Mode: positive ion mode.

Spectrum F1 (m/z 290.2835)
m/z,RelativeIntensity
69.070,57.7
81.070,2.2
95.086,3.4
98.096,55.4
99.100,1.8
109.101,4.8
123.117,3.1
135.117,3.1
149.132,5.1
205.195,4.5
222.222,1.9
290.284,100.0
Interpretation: Ion formula C20H36N+; adduct and structure open. RT = 3.8 min.
Peaks:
290.284 = C20H36N+ (precursor)
205.195 = C15H25+ (loss of C5H11N)
149.132 = C11H17+
135.117 = C10H15+
123.117 = C9H15+
109.101 = C8H13+
98.096 = C6H12N+
95.086 = C7H11+
69.070 = C5H9+

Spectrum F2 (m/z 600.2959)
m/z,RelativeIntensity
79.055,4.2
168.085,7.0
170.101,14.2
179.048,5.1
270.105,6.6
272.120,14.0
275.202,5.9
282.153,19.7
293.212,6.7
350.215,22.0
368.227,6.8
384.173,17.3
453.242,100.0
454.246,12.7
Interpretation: Not annotated. RT = 3.1 min

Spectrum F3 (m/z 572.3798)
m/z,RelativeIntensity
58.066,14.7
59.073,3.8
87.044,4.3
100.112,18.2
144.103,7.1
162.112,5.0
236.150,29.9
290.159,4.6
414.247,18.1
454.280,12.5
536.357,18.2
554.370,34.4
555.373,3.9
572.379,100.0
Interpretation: Best ion formula, uncertain: C30H54NO9+. RT = 2.8 min.
Peaks:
572.379 = C30H54NO9+ (precursor)
554.370 = C30H52NO8+ (loss of H2O)
536.357 = C30H50NO7+ (loss of 2 H2O)
454.280 = C24H40NO7+
414.247 = C21H36NO7+
290.159 = C13H24NO6+
236.150 = C10H22NO5+
162.112 = C7H16NO3+
144.103 = C7H14NO2+
100.112 = C6H14N+
87.044 = C4H7O2+
58.066 = C3H8N+

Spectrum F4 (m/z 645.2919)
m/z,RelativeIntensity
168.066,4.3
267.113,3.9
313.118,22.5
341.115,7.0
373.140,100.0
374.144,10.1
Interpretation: Not annotated. RT = 2.9 min

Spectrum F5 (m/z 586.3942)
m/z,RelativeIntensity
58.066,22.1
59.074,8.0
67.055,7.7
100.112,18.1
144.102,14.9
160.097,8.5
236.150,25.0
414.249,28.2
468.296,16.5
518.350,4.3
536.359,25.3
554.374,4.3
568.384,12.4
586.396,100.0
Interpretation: Best ion formula, uncertain: C31H56NO9+. RT = 3.1 min.
Peaks:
586.396 = C31H56NO9+ (precursor)
568.384 = C31H54NO8+ (loss of H2O)
536.359 = C30H50NO7+ (loss of CH6O2)
518.350 = C30H48NO6+ (loss of CH8O3)
468.296 = C25H42NO7+
414.249 = C21H36NO7+
236.150 = C10H22NO5+
160.097 = C7H14NO3+
144.102 = C7H14NO2+
100.112 = C6H14N+
67.055 = C5H7+
58.066 = C3H8N+

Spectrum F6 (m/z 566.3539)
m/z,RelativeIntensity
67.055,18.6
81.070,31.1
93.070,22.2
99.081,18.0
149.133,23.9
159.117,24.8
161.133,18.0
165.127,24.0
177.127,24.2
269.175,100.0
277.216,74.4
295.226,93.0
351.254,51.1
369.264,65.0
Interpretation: Likely formula C27H48O11 ([M+NH4]+, ion C27H52NO11+). RT = 3.3 min.
Peaks:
369.264 = C21H37O5+
295.226 = C18H31O3+
277.216 = C18H29O2+
269.175 = C15H25O4+
177.127 = C12H17O+
165.127 = C11H17O+
161.133 = C12H17+
159.117 = C12H15+
149.133 = C11H17+
99.081 = C6H11O+
93.070 = C7H9+
81.070 = C6H9+
67.055 = C5H7+

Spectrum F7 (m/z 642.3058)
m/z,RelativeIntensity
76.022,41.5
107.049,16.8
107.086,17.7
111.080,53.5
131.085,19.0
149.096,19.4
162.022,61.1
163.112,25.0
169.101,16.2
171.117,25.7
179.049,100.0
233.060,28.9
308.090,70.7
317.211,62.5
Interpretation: Ion formula C30H48N3O10S+; adduct and structure open. Likely class: Carboxylic acids and derivatives. RT = 2.8 min.
Peaks:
317.211 = C20H29O3+
171.117 = C13H15+
169.101 = C13H13+
163.112 = C11H15O+
162.022 = C5H8NO3S+
149.096 = C10H13O+
131.085 = C10H11+
111.080 = C7H11O+
107.086 = C8H11+
107.049 = C7H7O+
76.022 = C2H6NS+

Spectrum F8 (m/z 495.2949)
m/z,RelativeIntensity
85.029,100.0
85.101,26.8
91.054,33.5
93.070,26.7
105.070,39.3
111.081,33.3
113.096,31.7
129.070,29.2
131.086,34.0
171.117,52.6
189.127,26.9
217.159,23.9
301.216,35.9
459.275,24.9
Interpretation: Likely formula C27H42O8 ([M+H]+, ion C27H43O8+). Likely class: Prenol lipids. Another ion of the same compound would help confirm this. RT = 4.0 min.
Peaks:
459.275 = C27H39O6+ (loss of 2 H2O)
301.216 = C20H29O2+
217.159 = C15H21O+
189.127 = C13H17O+
171.117 = C13H15+
131.086 = C10H11+
129.070 = C10H9+
113.096 = C7H13O+
111.081 = C7H11O+
105.070 = C8H9+
93.070 = C7H9+
91.054 = C7H7+
85.101 = C6H13+
85.029 = C4H5O2+

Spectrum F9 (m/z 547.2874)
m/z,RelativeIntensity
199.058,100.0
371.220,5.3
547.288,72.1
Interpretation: Likely formula C28H44O9 ([M+Na]+, ion C28H44NaO9+). RT = 3.9 min.
Peaks:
547.288 = C28H44NaO9+ (precursor)
371.220 = C21H32NaO4+
199.058 = C7H12NaO5+

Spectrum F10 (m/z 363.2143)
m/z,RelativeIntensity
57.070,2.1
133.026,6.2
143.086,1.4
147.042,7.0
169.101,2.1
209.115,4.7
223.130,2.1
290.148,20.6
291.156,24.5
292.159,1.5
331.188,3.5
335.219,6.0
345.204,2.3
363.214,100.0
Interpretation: Likely formula C19H32O5 ([M+Na]+, ion C19H32NaO5+). RT = 4.3 min.
Peaks:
363.214 = C19H32NaO5+ (precursor)
345.204 = C19H30NaO4+ (loss of H2O)
335.219 = C18H32NaO4+ (loss of CO)
331.188 = C18H28NaO4+ (loss of CH4O)
291.156 = C15H24NaO4+ (loss of C4H8O)
290.148 = C15H23NaO4+•
223.130 = C11H20NaO3+
209.115 = C10H18NaO3+
169.101 = C13H13+
147.042 = C7H8NaO2+
143.086 = C11H11+
133.026 = C6H6NaO2+
57.070 = C4H9+

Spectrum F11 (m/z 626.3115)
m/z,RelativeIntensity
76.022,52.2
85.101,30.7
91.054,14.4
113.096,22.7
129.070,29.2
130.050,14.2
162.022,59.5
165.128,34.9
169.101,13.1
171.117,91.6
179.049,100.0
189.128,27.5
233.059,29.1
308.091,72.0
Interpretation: Ion formula C30H48N3O9S+; adduct and structure open. Likely class: Carboxylic acids and derivatives. RT = 3.1 min.
Peaks:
189.128 = C13H17O+
171.117 = C13H15+
169.101 = C13H13+
165.128 = C11H17O+
162.022 = C5H8NO3S+
130.050 = C5H8NO3+
129.070 = C10H9+
113.096 = C7H13O+
91.054 = C7H7+
85.101 = C6H13+
76.022 = C2H6NS+

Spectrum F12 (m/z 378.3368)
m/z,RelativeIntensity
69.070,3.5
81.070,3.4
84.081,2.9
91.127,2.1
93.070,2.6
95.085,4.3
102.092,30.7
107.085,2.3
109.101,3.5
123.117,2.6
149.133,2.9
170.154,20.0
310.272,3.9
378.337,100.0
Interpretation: Ion formula C24H44NO2+; adduct and structure open. Likely class: Steroids and steroid derivatives. RT = 3.3 min.
Peaks:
378.337 = C24H44NO2+ (precursor)
170.154 = C10H20NO+
149.133 = C11H17+
123.117 = C9H15+
109.101 = C8H13+
107.085 = C8H11+
95.085 = C7H11+
93.070 = C7H9+
81.070 = C6H9+
69.070 = C5H9+

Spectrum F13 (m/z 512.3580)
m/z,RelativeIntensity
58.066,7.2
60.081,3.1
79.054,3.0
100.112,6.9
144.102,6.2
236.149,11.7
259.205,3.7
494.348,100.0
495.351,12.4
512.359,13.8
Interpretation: Likely formula C28H49NO7 ([M+H]+, ion C28H50NO7+). RT = 3.5 min.
Peaks:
512.359 = C28H50NO7+ (precursor)
494.348 = C28H48NO6+ (loss of H2O)
236.149 = C10H22NO5+
144.102 = C7H14NO2+
100.112 = C6H14N+
58.066 = C3H8N+

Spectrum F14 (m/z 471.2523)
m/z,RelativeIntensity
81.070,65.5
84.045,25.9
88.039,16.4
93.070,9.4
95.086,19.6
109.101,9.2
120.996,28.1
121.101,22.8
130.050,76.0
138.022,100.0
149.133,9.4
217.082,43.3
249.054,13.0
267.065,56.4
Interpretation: Likely formula C23H38N2O6S ([M+H]+, ion C23H39N2O6S+). Likely class: Prenol lipids. RT = 3.3 min.
Peaks:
267.065 = C8H15N2O6S+
217.082 = C8H13N2O5+
149.133 = C11H17+
138.022 = C3H8NO3S+
130.050 = C5H8NO3+
121.101 = C9H13+
120.996 = C3H5O3S+
109.101 = C8H13+
95.086 = C7H11+
93.070 = C7H9+
88.039 = C3H6NO2+
84.045 = C4H6NO+
81.070 = C6H9+

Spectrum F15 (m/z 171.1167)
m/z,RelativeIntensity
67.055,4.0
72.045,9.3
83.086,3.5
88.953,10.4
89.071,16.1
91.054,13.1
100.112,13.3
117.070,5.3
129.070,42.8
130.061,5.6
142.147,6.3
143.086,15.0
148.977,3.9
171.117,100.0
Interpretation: Ion formula C13H15+; adduct and structure open. RT = 4.0 min.
Peaks:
171.117 = C13H15+ (precursor)
143.086 = C11H11+ (loss of C2H4)
129.070 = C10H9+ (loss of C3H6)
117.070 = C9H9+ (loss of C4H6)
91.054 = C7H7+ (loss of C6H8)
83.086 = C6H11+ (loss of C7H4)
67.055 = C5H7+

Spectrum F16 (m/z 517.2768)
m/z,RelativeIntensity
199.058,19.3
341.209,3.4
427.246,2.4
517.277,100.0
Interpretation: Likely formula C27H42O8 ([M+Na]+, ion C27H42NaO8+). Likely class: Prenol lipids. RT = 4.0 min.
Peaks:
517.277 = C27H42NaO8+ (precursor)
427.246 = C24H36NaO5+ (loss of C3H6O3)
341.209 = C20H30NaO3+
199.058 = C7H12NaO5+

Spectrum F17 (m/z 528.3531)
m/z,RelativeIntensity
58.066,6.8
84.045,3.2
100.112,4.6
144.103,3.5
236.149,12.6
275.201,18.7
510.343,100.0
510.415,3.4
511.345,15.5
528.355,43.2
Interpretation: Formula C28H49NO8 ([M+H]+), rings plus double bonds: 5. No structure assigned. RT = 2.8 min.
Peaks:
528.355 = C28H50NO8+ (precursor)
510.343 = C28H48NO7+ (loss of H2O)
275.201 = C18H27O2+
236.149 = C10H22NO5+
100.112 = C6H14N+
58.066 = C3H8N+

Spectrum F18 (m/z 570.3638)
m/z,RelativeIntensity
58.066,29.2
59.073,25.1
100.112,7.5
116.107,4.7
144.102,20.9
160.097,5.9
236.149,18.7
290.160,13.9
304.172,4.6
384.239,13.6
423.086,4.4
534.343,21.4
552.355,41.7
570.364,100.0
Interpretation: Likely formula C30H51NO9 ([M+H]+, ion C30H52NO9+). RT = 2.9 min.
Peaks:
570.364 = C30H52NO9+ (precursor)
552.355 = C30H50NO8+ (loss of H2O)
534.343 = C30H48NO7+ (loss of 2 H2O)
384.239 = C20H34NO6+
290.160 = C13H24NO6+
236.149 = C10H22NO5+
160.097 = C7H14NO3+
144.102 = C7H14NO2+
116.107 = C6H14NO+
100.112 = C6H14N+
58.066 = C3H8N+

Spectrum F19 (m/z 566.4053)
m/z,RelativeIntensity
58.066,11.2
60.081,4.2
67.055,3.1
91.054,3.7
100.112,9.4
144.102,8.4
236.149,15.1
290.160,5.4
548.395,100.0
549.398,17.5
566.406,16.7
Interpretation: Likely formula C32H55NO7 ([M+H]+, ion C32H56NO7+). RT = 3.9 min.
Peaks:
566.406 = C32H56NO7+ (precursor)
548.395 = C32H54NO6+ (loss of H2O)
290.160 = C13H24NO6+
236.149 = C10H22NO5+
144.102 = C7H14NO2+
100.112 = C6H14N+
60.081 = C3H10N+
58.066 = C3H8N+

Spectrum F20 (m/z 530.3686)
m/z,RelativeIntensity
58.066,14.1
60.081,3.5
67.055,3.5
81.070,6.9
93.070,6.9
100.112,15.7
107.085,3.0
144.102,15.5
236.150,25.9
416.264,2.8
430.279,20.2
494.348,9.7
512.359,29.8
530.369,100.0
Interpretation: Likely formula C28H51NO8 ([M+H]+, ion C28H52NO8+). RT = 3.2 min.
Peaks:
530.369 = C28H52NO8+ (precursor)
512.359 = C28H50NO7+ (loss of H2O)
494.348 = C28H48NO6+ (loss of 2 H2O)
430.279 = C22H40NO7+
416.264 = C21H38NO7+
236.150 = C10H22NO5+
144.102 = C7H14NO2+
107.085 = C8H11+
100.112 = C6H14N+
93.070 = C7H9+
81.070 = C6H9+
67.055 = C5H7+
60.081 = C3H10N+
58.066 = C3H8N+

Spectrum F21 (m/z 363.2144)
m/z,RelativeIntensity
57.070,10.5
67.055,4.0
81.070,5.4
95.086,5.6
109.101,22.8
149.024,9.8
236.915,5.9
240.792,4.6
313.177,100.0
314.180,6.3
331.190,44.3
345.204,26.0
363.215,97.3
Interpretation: Likely formula C19H32O5 ([M+Na]+, ion C19H32NaO5+). RT = 3.7 min.
Peaks:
363.215 = C19H32NaO5+ (precursor)
345.204 = C19H30NaO4+ (loss of H2O)
331.190 = C18H28NaO4+ (loss of CH4O)
149.024 = C8H5O3+
109.101 = C8H13+
95.086 = C7H11+
81.070 = C6H9+
67.055 = C5H7+
57.070 = C4H9+

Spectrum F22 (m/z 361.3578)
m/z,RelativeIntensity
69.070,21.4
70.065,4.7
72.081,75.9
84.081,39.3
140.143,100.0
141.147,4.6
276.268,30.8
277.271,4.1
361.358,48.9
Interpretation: Likely formula C24H44N2 ([M+H]+, ion C24H45N2+). RT = 2.9 min.
Peaks:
361.358 = C24H45N2+ (precursor)
276.268 = C19H34N+ (loss of C5H11N)
140.143 = C9H18N+
84.081 = C5H10N+
72.081 = C4H10N+
70.065 = C4H8N+
69.070 = C5H9+

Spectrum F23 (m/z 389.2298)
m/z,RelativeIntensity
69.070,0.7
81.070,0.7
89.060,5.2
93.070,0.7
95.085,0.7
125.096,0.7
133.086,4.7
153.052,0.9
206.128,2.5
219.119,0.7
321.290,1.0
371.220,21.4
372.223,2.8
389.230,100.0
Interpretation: Likely formula C21H34O5 ([M+Na]+, ion C21H34NaO5+). RT = 3.8 min.
Peaks:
389.230 = C21H34NaO5+ (precursor)
371.220 = C21H32NaO4+ (loss of H2O)
153.052 = C6H10NaO3+
Chance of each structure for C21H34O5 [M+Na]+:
Arbaprostil, CCCCCC(C)(O)C=CC1C(O)CC(=O)C1CC=CCCCC(=O)O: 0.43
BCA 1, CC(CO)CCCC(C)C1=CCC(C)(O)C1CC1=C(O)C(O)CCC1=O: 0.08
something else: 0.49

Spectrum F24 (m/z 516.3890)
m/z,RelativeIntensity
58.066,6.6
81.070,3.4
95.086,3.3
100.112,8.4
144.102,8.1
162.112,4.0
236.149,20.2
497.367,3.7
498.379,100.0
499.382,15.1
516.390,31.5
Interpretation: Best ion formula, uncertain: C28H54NO7+. May be an in-source fragment. RT = 3.7 min.
Peaks:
516.390 = C28H54NO7+ (precursor)
498.379 = C28H52NO6+ (loss of H2O)
236.149 = C10H22NO5+
144.102 = C7H14NO2+
100.112 = C6H14N+
58.066 = C3H8N+

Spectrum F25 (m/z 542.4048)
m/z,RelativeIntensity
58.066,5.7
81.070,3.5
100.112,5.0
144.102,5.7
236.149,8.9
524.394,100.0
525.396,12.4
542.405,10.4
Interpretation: Best ion formula, uncertain: C30H56NO7+. RT = 3.9 min.
Peaks:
542.405 = C30H56NO7+ (precursor)
524.394 = C30H54NO6+ (loss of H2O)
236.149 = C10H22NO5+
144.102 = C7H14NO2+
100.112 = C6H14N+
58.066 = C3H8N+

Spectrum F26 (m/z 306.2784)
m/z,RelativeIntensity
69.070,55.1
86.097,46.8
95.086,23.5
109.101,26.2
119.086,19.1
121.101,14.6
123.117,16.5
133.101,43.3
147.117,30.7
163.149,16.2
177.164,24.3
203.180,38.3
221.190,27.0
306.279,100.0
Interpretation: Ion formula C20H36NO+; adduct and structure open. RT = 3.1 min.
Peaks:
306.279 = C20H36NO+ (precursor)
221.190 = C15H25O+ (loss of C5H11N)
203.180 = C15H23+
177.164 = C13H21+
163.149 = C12H19+
147.117 = C11H15+
133.101 = C10H13+
123.117 = C9H15+
121.101 = C9H13+
119.086 = C9H11+
109.101 = C8H13+
95.086 = C7H11+
86.097 = C5H12N+
69.070 = C5H9+

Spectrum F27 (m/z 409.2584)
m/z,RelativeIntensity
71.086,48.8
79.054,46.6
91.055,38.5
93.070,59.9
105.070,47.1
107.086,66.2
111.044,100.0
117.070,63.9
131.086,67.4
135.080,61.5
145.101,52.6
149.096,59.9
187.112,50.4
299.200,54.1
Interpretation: Ion formula C23H37O6+; adduct and structure open. RT = 3.3 min.
Peaks:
299.200 = C20H27O2+
187.112 = C13H15O+
149.096 = C10H13O+
145.101 = C11H13+
135.080 = C9H11O+
131.086 = C10H11+
117.070 = C9H9+
111.044 = C6H7O2+
107.086 = C8H11+
105.070 = C8H9+
93.070 = C7H9+
91.055 = C7H7+
79.054 = C6H7+
71.086 = C5H11+

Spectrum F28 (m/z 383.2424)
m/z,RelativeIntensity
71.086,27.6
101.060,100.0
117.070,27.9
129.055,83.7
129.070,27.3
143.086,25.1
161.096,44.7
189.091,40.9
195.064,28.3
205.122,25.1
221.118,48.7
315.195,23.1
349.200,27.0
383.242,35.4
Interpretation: Best ion formula, uncertain: C21H35O6+. Likely class: Fatty Acyls. RT = 3.5 min.
Peaks:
383.242 = C21H35O6+ (precursor)
349.200 = C20H29O5+ (loss of CH6O)
315.195 = C20H27O3+ (loss of CH8O3)
221.118 = C13H17O3+
205.122 = C13H17O2+
189.091 = C12H13O2+
161.096 = C11H13O+
143.086 = C11H11+
129.070 = C10H9+
129.055 = C6H9O3+
117.070 = C9H9+
101.060 = C5H9O2+
71.086 = C5H11+

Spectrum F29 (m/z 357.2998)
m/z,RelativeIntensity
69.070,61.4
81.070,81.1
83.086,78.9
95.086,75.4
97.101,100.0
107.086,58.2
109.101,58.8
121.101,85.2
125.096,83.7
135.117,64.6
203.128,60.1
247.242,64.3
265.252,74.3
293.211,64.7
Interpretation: Ion formula C21H41O4+; adduct and structure open. Likely class: Glycerolipids. RT = 4.3 min.
Peaks:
265.252 = C18H33O+ (loss of C3H8O3)
247.242 = C18H31+
203.128 = C10H19O4+
135.117 = C10H15+
125.096 = C8H13O+
121.101 = C9H13+
109.101 = C8H13+
107.086 = C8H11+
97.101 = C7H13+
95.086 = C7H11+
83.086 = C6H11+
81.070 = C6H9+
69.070 = C5H9+

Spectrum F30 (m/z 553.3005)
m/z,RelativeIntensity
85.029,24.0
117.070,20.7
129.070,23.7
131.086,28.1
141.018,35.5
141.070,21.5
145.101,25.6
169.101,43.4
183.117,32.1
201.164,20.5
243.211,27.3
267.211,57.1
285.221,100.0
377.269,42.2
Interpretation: Ion formula C29H45O10+; adduct and structure open. RT = 3.6 min.
Peaks:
377.269 = C23H37O4+
285.221 = C20H29O+
267.211 = C20H27+
243.211 = C18H27+
201.164 = C15H21+
183.117 = C14H15+
169.101 = C13H13+
145.101 = C11H13+
141.070 = C11H9+
141.018 = C6H5O4+
131.086 = C10H11+
129.070 = C10H9+
117.070 = C9H9+
85.029 = C4H5O2+

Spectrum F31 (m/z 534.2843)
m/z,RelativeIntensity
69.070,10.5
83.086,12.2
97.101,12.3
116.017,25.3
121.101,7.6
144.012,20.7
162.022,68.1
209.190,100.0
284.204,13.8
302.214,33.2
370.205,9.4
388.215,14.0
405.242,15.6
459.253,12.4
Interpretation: Likely formula C24H43N3O8S ([M+H]+, ion C24H44N3O8S+). Likely class: Carboxylic acids and derivatives. RT = 3.5 min.
Peaks:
459.253 = C22H39N2O6S+ (loss of C2H5NO2)
405.242 = C19H37N2O5S+
388.215 = C19H34NO5S+
370.205 = C19H32NO4S+
302.214 = C16H32NO2S+
284.204 = C16H30NOS+
209.190 = C14H25O+
162.022 = C5H8NO3S+
144.012 = C5H6NO2S+
121.101 = C9H13+
116.017 = C4H6NOS+
97.101 = C7H13+
83.086 = C6H11+
69.070 = C5H9+
Chance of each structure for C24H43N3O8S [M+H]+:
CCCCCCCCCCCC(CC(=O)O)SCC(NC(=O)CCC(N)C(=O)O)C(=O)NCC(=O)O (in silico): 0.13
CCCCCCCCCCC(O)C(CC=O)SCC(NC(=O)CCC(N)C(=O)O)C(=O)NCC(=O)O: 0.06
something else: 0.81

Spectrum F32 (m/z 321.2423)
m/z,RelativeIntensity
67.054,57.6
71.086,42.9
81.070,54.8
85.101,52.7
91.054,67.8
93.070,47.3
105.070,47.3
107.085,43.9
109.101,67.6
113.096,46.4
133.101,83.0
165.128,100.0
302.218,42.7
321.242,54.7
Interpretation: Level 3: related to FA 20:4, with +O (+15.9949 Da). 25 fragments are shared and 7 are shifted. That gives C20H32O3 ([M+H]+). The link is tentative. RT = 4.1 min.
Peaks:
321.242 = C20H33O3+ (precursor)
165.128 = C11H17O+
133.101 = C10H13+
113.096 = C7H13O+
109.101 = C8H13+
107.085 = C8H11+
105.070 = C8H9+
93.070 = C7H9+
91.054 = C7H7+
85.101 = C6H13+
81.070 = C6H9+
71.086 = C5H11+
67.054 = C5H7+

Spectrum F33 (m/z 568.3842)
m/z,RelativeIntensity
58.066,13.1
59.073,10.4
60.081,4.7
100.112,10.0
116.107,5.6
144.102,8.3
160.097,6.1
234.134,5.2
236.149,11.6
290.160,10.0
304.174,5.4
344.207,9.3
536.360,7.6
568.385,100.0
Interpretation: C31H54NO8+ fits the precursor and fragments; [M+H]+ of C31H53NO8. Structure not assigned. RT = 3.7 min.
Peaks:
568.385 = C31H54NO8+ (precursor)
536.360 = C30H50NO7+ (loss of CH4O)
344.207 = C17H30NO6+
304.174 = C14H26NO6+
290.160 = C13H24NO6+
236.149 = C10H22NO5+
234.134 = C10H20NO5+
160.097 = C7H14NO3+
144.102 = C7H14NO2+
116.107 = C6H14NO+
100.112 = C6H14N+
60.081 = C3H10N+
58.066 = C3H8N+

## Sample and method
Source given for the study: environmental samples
Instrument: Q Exactive
Preparation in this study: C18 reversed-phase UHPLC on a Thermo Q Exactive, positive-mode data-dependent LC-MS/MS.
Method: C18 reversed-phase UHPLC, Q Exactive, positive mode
Project: EMP 500 Metabolomics
Tags: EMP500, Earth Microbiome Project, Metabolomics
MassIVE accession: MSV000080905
